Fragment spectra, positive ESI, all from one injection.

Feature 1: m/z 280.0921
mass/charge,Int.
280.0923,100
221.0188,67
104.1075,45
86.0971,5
Best structure, with high confidence: Glycero-3-phosphocholine, C[N+](C)(C)CCOP(=O)([O-])OCC(O)CO (C8H20NO6P, [M+Na]+). Retention time: 77 s.
Peak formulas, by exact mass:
  86.0971 C5H12N+
  104.1075 C5H14NO+ choline
  221.0188 C5H11NaO6P+ (*CCOP(=O)([O-])OCC(O)CO)
  280.0923 C8H20NNaO6P+ precursor
Structure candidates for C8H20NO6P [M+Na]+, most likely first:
  Glycero-3-phosphocholine, C[N+](C)(C)CCOP(=O)([O-])OCC(O)CO, p=98%
  something else, p=2%

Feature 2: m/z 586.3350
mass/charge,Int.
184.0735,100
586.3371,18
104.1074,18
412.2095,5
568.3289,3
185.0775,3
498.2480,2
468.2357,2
Unknown. Retention time: 93 s.

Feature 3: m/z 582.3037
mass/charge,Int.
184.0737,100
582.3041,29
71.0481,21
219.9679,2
No annotation. Retention time: 99 s.

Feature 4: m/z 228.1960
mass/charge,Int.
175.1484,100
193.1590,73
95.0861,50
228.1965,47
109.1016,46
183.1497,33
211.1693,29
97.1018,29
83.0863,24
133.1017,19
Composition C13H26NO2+; not identified further. Retention time: 113 s.
Peak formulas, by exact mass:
  83.0863 C6H11+
  95.0861 C7H11+
  97.1018 C7H13+
  109.1016 C8H13+
  133.1017 C10H13+
  175.1484 C13H19+
  193.1590 C13H21O+
  211.1693 C13H23O2+
  228.1965 C13H26NO2+ precursor

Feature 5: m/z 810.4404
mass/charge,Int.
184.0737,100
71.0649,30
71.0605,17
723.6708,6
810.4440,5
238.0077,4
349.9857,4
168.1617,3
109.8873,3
No confident match or formula. Retention time: 122 s.

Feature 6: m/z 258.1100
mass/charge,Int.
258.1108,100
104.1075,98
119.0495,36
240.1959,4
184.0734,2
Composition C8H21NO6P+; not identified further. Likely class: Glycerophospholipids. Retention time: 126 s.
Peak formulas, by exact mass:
  104.1075 C5H14NO+
  119.0495 C8H7O+
  258.1108 C8H21NO6P+ precursor

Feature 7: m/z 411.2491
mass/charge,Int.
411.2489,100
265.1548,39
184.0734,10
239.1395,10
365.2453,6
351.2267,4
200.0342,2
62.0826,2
Composition C21H35N2O6+; not identified further. Retention time: 127 s.
Peak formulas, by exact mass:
  200.0342 C11H6NO3+
  239.1395 C12H19N2O3+
  265.1548 C14H21N2O3+
  365.2453 C20H33N2O4+
  411.2489 C21H35N2O6+ precursor

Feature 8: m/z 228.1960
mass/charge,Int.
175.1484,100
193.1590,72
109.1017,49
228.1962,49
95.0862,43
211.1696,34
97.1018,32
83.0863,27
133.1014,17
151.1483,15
Composition C13H26NO2+; not identified further. Retention time: 134 s.
Peak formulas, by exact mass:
  83.0863 C6H11+
  95.0862 C7H11+
  97.1018 C7H13+
  109.1017 C8H13+
  133.1014 C10H13+
  151.1483 C11H19+
  175.1484 C13H19+
  193.1590 C13H21O+
  211.1696 C13H23O2+
  228.1962 C13H26NO2+ precursor

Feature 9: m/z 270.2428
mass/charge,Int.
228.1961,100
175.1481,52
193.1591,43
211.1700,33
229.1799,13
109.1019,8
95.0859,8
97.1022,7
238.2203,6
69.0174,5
Composition C16H32NO2+; not identified further. Retention time: 137 s.
Peak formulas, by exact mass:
  95.0859 C7H11+
  97.1022 C7H13+
  109.1019 C8H13+
  175.1481 C13H19+
  193.1591 C13H21O+
  211.1700 C13H23O2+
  228.1961 C13H26NO2+

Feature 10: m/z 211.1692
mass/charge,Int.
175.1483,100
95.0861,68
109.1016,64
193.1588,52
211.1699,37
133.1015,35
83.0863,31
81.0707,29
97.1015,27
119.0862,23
Composition C13H23O2+; not identified further. Retention time: 137 s.
Peak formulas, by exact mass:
  81.0707 C6H9+
  83.0863 C6H11+
  95.0861 C7H11+
  97.1015 C7H13+
  109.1016 C8H13+
  133.1015 C10H13+
  175.1483 C13H19+
  193.1588 C13H21O+
  211.1699 C13H23O2+ precursor

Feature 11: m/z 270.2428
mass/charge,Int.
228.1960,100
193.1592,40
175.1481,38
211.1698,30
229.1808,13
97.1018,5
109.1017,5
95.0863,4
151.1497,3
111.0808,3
Composition C16H32NO2+; not identified further. Retention time: 148 s.
Peak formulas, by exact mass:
  97.1018 C7H13+
  109.1017 C8H13+
  175.1481 C13H19+
  193.1592 C13H21O+
  211.1698 C13H23O2+
  228.1960 C13H26NO2+

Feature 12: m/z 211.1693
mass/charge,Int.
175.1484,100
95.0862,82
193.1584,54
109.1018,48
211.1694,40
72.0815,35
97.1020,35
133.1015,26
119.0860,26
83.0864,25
Composition C13H23O2+; not identified further. Retention time: 149 s.
Peak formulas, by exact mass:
  83.0864 C6H11+
  95.0862 C7H11+
  97.1020 C7H13+
  109.1018 C8H13+
  133.1015 C10H13+
  175.1484 C13H19+
  193.1584 C13H21O+
  211.1694 C13H23O2+ precursor

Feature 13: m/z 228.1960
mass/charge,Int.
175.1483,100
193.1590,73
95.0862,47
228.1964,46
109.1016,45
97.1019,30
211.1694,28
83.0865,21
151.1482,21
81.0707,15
Composition C13H26NO2+; not identified further. Retention time: 156 s.
Peak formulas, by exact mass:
  81.0707 C6H9+
  83.0865 C6H11+
  95.0862 C7H11+
  97.1019 C7H13+
  109.1016 C8H13+
  151.1482 C11H19+
  175.1483 C13H19+
  193.1590 C13H21O+
  211.1694 C13H23O2+
  228.1964 C13H26NO2+ precursor

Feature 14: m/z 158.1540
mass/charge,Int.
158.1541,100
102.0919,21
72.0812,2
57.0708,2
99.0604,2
Ion C9H20NO+, likely [M+H]+ of C9H19NO; structure open. Retention time: 161 s.
Peak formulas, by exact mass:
  57.0708 C4H9+
  72.0812 C4H10N+
  102.0919 C5H12NO+
  158.1541 C9H20NO+ precursor
Structure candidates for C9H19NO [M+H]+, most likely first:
  N,N-dibutylformamide, CCCCN(C=O)CCCC, p=37%
  N-tert-butyl-2,2-dimethylpropanamide, CC(C)(C)NC(=O)C(C)(C)C, p=6%
  something else, p=57%

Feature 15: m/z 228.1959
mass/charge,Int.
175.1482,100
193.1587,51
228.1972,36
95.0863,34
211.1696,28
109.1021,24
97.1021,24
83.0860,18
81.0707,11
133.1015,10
Composition C13H26NO2+; not identified further. Retention time: 166 s.
Peak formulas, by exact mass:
  81.0707 C6H9+
  83.0860 C6H11+
  95.0863 C7H11+
  97.1021 C7H13+
  109.1021 C8H13+
  133.1015 C10H13+
  175.1482 C13H19+
  193.1587 C13H21O+
  211.1696 C13H23O2+
  228.1972 C13H26NO2+ precursor

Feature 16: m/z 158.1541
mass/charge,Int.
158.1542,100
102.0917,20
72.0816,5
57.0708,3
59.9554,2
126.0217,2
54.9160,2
Ion C9H20NO+, likely [M+H]+ of C9H19NO; structure open. Retention time: 215 s.
Peak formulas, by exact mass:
  57.0708 C4H9+
  72.0816 C4H10N+
  102.0917 C5H12NO+
  158.1542 C9H20NO+ precursor
Structure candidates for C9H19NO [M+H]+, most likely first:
  N,N-dibutylformamide, CCCCN(C=O)CCCC, p=14%
  3-methyl-N-(2-methylpropyl)butanamide, CC(C)CNC(=O)CC(C)C, p=4%
  something else, p=82%

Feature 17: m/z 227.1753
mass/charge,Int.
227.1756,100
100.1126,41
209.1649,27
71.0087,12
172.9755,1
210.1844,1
Composition C12H23N2O2+; not identified further. Retention time: 217 s.
Peak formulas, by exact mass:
  100.1126 C6H14N+
  209.1649 C12H21N2O+
  227.1756 C12H23N2O2+ precursor

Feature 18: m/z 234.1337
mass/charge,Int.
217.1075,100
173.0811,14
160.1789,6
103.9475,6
Composition C10H20NO5+; not identified further. Retention time: 224 s.
Peak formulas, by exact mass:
  173.0811 C8H13O4+
  217.1075 C10H17O5+
Structure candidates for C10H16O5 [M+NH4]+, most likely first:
  Lactone G (AA-DEG), O=C1CCCCC(=O)OCCOCCO1, p=25%
  something else, p=75%

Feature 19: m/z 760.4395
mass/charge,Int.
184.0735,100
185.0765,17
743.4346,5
Not annotated. Retention time: 249 s.

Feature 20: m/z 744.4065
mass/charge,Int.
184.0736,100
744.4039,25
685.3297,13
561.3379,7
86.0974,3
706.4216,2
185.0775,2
Unassigned. Retention time: 252 s.

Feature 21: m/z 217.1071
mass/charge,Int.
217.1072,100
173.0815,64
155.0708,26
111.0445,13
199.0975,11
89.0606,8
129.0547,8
Composition C10H17O5+; not identified further. Another ion of the same compound would help confirm this. Retention time: 255 s.
Peak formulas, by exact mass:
  89.0606 C4H9O2+
  111.0445 C6H7O2+
  129.0547 C6H9O3+
  155.0708 C8H11O3+
  173.0815 C8H13O4+
  199.0975 C10H15O4+
  217.1072 C10H17O5+ precursor

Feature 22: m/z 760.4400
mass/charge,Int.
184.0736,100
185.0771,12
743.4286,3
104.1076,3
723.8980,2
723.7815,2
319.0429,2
Unassigned. Retention time: 260 s.

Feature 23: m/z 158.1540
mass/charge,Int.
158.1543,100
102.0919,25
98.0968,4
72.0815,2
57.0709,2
Ion C9H20NO+, likely [M+H]+ of C9H19NO; structure open. Retention time: 270 s.
Peak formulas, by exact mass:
  57.0709 C4H9+
  72.0815 C4H10N+
  98.0968 C6H12N+
  102.0919 C5H12NO+
  158.1543 C9H20NO+ precursor
Structure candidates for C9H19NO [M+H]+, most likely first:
  N,N-dibutylformamide, CCCCN(C=O)CCCC, p=37%
  something else, p=63%

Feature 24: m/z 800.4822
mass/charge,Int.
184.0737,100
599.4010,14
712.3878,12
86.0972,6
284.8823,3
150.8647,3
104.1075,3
No confident match or formula. Retention time: 274 s.

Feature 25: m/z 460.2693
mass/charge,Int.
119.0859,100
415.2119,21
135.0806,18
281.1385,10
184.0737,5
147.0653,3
Formula only (level 4): ion C26H38NO6+; adduct uncertain. Retention time: 276 s.
Peak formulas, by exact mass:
  119.0859 C9H11+
  135.0806 C9H11O+
  281.1385 C15H21O5+
  415.2119 C24H31O6+

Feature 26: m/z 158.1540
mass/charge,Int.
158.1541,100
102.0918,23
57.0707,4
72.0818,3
Ion C9H20NO+, likely [M+H]+ of C9H19NO; structure open. Retention time: 292 s.
Peak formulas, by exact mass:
  57.0707 C4H9+
  72.0818 C4H10N+
  102.0918 C5H12NO+
  158.1541 C9H20NO+ precursor
Structure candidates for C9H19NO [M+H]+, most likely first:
  N-tert-butyl-2,2-dimethylpropanamide, CC(C)(C)NC(=O)C(C)(C)C, p=12%
  3-(tert-butylamino)pentan-2-one, CCC(NC(C)(C)C)C(C)=O, p=7%
  N,N-dibutylformamide, CCCCN(C=O)CCCC, p=4%
  something else, p=77%

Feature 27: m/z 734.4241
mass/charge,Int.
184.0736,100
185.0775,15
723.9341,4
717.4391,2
Unassigned. Retention time: 298 s.

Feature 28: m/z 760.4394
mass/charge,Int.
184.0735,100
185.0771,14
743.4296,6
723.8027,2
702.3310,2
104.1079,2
Unknown. Retention time: 301 s.

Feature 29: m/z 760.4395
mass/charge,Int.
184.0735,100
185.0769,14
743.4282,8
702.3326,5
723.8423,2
Not annotated. Retention time: 312 s.

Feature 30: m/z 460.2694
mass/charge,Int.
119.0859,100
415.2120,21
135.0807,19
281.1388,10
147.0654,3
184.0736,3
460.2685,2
The ion is best explained as C26H38NO6+. Retention time: 318 s.
Peak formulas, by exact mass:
  119.0859 C9H11+
  135.0807 C9H11O+
  281.1388 C15H21O5+
  415.2120 C24H31O6+
  460.2685 C26H38NO6+ precursor

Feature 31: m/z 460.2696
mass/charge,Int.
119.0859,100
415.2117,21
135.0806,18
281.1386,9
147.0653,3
Level 4: C26H38NO6+. Retention time: 328 s.
Peak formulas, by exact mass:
  119.0859 C9H11+
  135.0806 C9H11O+
  281.1386 C15H21O5+
  415.2117 C24H31O6+

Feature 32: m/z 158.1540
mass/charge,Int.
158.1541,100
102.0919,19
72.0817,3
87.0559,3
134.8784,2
Ion C9H20NO+, likely [M+H]+ of C9H19NO; structure open. Retention time: 335 s.
Peak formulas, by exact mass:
  72.0817 C4H10N+
  102.0919 C5H12NO+
  158.1541 C9H20NO+ precursor

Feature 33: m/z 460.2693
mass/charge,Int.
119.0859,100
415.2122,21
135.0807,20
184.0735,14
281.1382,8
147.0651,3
The ion is best explained as C26H38NO6+. Retention time: 349 s.
Peak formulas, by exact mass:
  119.0859 C9H11+
  135.0807 C9H11O+
  281.1382 C15H21O5+
  415.2122 C24H31O6+

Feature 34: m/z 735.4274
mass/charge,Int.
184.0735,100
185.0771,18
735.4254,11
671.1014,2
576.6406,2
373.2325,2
No annotation. Retention time: 352 s.

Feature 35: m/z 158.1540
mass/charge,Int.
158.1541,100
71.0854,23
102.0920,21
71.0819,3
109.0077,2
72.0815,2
Ion C9H20NO+, likely [M+H]+ of C9H19NO; structure open. Retention time: 356 s.
Peak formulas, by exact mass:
  71.0854 C5H11+
  72.0815 C4H10N+
  102.0920 C5H12NO+
  158.1541 C9H20NO+ precursor

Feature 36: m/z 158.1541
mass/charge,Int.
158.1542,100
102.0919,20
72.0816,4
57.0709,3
Ion C9H20NO+, likely [M+H]+ of C9H19NO; structure open. Retention time: 366 s.
Peak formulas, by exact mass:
  57.0709 C4H9+
  72.0816 C4H10N+
  102.0919 C5H12NO+
  158.1542 C9H20NO+ precursor

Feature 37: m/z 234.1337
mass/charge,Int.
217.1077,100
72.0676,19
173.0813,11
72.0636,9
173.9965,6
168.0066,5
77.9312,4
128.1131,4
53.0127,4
Composition C10H20NO5+; not identified further. Retention time: 374 s.
Peak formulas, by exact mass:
  173.0813 C8H13O4+
  217.1077 C10H17O5+
Structure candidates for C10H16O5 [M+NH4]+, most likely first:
  Lactone G (AA-DEG), O=C1CCCCC(=O)OCCOCCO1, p=11%
  something else, p=89%

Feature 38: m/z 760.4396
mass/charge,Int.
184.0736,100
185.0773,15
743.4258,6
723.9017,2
Unknown. Retention time: 374 s.

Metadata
MS platform: Q Exactive
Run type: standard
Material: lipid standard mix
Title: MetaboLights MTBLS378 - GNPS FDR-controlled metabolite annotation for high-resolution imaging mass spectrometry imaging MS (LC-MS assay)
